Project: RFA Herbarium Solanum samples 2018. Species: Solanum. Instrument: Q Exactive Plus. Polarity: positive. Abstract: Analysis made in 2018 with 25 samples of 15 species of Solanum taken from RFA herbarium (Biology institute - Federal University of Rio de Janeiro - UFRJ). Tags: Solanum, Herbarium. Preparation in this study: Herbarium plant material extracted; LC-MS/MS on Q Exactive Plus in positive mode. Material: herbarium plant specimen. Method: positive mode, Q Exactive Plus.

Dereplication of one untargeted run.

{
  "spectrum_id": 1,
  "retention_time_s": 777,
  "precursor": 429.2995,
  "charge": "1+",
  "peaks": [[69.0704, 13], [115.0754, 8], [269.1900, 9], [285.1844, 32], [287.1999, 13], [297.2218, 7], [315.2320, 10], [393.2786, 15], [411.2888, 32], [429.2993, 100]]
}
Fragments: 411.2888 C27H39O3+, 393.2786 C27H37O2+, 285.1844 C19H25O2+. Composition C27H41O4+; not identified further.

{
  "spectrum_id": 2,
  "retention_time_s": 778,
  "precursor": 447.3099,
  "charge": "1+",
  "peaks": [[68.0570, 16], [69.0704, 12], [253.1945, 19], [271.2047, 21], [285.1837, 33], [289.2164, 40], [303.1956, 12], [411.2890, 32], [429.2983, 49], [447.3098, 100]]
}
Main product ions: 429.2983 C27H41O4+, 411.2890 C27H39O3+, 289.2164 C19H29O2+, 285.1837 C19H25O2+, 271.2047 C19H27O+, 253.1945 C19H25+. Composition C27H43O5+; not identified further.
Structure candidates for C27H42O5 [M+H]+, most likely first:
CC1CCC2(OC1)OC1CC3C4CCC5CC(O)CCC5(C)C4CC(=O)C3(C)C1(O)C2C 0.21
something else 0.79

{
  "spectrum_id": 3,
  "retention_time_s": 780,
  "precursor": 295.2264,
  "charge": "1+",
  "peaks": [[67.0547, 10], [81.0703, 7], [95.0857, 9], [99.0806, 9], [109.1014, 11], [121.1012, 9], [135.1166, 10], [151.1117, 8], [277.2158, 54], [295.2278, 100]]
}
Main product ions: 277.2158 C18H29O2+, 135.1166 C10H15+, 121.1012 C9H13+, 109.1014 C8H13+, 99.0806 C6H11O+, 67.0547 C5H7+. Composition C18H31O3+; not identified further.

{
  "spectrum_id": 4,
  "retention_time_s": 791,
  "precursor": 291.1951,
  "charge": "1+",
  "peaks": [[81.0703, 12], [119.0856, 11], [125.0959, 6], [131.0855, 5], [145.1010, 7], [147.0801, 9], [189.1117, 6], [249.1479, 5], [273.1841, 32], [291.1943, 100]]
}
Fragments: 273.1841 C18H25O2+, 147.0801 C10H11O+, 145.1010 C11H13+, 125.0959 C8H13O+, 119.0856 C9H11+, 81.0703 C6H9+. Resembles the [M+H-2H2O]+ spectrum of FA 18:2;O3 (m/z 293.2111); the precursor differs by -H2. That gives C18H27O3+. Treat the relationship as a lead only.

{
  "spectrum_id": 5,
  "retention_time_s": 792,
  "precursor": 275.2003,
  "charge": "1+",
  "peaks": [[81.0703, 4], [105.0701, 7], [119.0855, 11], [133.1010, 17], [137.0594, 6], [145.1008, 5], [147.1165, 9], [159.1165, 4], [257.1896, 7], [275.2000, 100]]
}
Fragment formulas: 147.1165 C11H15+, 133.1010 C10H13+, 119.0855 C9H11+. Composition C18H27O2+; not identified further. Class: Fatty Acyls.

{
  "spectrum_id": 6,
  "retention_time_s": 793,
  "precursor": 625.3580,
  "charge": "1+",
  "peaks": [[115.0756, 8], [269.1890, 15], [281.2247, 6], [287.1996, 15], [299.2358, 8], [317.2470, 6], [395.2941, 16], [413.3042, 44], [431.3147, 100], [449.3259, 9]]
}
Peaks explained: 449.3259 C27H45O5+, 431.3147 C27H43O4+, 413.3042 C27H41O3+, 395.2941 C27H39O2+, 287.1996 C19H27O2+, 269.1890 C19H25O+. Likely formula C33H52O11 ([M+H]+, ion C33H53O11+).

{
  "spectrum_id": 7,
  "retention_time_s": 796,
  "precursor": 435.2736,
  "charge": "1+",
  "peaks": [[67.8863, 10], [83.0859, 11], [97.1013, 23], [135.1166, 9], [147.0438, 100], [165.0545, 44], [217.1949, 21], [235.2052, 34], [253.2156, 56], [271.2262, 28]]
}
Fragment formulas: 253.2156 C16H29O2+, 147.0438 C9H7O2+. Composition C25H39O6+; not identified further.

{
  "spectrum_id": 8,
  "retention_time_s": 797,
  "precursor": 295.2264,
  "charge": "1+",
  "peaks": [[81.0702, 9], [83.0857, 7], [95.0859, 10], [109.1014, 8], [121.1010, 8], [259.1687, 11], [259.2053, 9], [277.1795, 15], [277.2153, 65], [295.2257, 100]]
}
Composition C18H31O3+; not identified further.

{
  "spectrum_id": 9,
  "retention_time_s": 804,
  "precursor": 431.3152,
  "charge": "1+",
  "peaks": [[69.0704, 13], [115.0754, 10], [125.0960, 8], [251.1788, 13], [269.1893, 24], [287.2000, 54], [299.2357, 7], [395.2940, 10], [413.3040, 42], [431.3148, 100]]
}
Assigned ions: 413.3040 C27H41O3+, 287.2000 C19H27O2+. Composition C27H43O4+; not identified further.

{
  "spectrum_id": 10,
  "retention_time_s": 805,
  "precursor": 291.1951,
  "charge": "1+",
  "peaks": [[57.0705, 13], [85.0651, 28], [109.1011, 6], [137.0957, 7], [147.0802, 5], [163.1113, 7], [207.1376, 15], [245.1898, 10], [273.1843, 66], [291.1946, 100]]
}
Composition C18H27O3+; not identified further.

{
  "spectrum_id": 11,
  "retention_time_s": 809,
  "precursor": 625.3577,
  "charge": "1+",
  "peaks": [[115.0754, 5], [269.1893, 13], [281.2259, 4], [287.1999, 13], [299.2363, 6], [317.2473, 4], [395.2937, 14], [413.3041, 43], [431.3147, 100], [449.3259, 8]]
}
Main product ions: 449.3259 C27H45O5+, 431.3147 C27H43O4+, 413.3041 C27H41O3+, 395.2937 C27H39O2+, 287.1999 C19H27O2+, 269.1893 C19H25O+. Likely formula C33H52O11 ([M+H]+, ion C33H53O11+). Class: Steroids and steroid derivatives.

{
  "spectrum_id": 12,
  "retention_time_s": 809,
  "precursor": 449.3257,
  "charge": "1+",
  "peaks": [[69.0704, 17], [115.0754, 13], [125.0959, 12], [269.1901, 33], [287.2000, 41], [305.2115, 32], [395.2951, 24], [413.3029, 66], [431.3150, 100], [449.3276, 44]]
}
Peaks explained: 431.3150 C27H43O4+, 287.2000 C19H27O2+. Likely formula C27H44O5 ([M+H]+, ion C27H45O5+).
